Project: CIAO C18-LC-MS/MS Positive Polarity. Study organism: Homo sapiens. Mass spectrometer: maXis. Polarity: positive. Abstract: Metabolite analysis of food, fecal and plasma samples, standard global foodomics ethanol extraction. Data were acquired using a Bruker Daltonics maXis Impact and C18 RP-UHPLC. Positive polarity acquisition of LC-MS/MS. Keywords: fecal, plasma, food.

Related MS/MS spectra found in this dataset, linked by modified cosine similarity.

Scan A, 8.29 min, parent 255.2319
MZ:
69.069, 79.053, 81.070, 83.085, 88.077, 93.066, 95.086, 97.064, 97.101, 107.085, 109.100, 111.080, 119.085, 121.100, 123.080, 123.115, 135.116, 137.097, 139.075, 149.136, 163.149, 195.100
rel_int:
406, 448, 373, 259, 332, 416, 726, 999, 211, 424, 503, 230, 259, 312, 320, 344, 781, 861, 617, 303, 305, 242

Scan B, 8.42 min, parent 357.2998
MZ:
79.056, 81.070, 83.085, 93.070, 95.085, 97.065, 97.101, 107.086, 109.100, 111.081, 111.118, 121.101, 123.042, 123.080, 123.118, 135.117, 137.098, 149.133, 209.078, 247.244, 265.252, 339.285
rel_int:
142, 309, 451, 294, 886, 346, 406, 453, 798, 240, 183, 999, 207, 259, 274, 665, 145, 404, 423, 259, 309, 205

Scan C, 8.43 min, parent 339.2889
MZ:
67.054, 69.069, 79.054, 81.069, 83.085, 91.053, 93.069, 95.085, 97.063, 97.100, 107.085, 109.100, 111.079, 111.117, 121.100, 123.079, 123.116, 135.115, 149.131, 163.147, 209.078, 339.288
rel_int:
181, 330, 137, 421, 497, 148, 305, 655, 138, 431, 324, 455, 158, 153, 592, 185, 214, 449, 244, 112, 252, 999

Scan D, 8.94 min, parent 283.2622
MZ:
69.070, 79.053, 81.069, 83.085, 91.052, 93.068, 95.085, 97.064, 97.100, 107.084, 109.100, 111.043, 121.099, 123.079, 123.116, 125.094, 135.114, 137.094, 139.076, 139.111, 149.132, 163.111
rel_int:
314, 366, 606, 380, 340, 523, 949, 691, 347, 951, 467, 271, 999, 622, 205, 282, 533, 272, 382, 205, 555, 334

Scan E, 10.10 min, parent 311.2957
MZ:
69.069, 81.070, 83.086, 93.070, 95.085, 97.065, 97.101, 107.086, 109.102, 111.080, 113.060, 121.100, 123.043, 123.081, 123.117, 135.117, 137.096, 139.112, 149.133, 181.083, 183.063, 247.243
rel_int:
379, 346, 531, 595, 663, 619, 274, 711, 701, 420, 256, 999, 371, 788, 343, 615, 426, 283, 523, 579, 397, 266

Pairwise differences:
C to B: +18.011, +H2O
E to C: +27.993, +CO
D to C: +56.027, +C3H4O
A to E: +56.064, +C4H8

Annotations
B: C21H41O4+; most likely C21H40O4 as [M+H]+. No structure assigned. Likely class: Glycerolipids.
C: Composition C21H39O3+; not identified further.
E: Composition C20H39O2+; not identified further. (p = 0.97)
D: C18H35O2+; most likely C18H34O2 as [M+H]+. No structure assigned.
A: Composition C16H31O2+; not identified further.
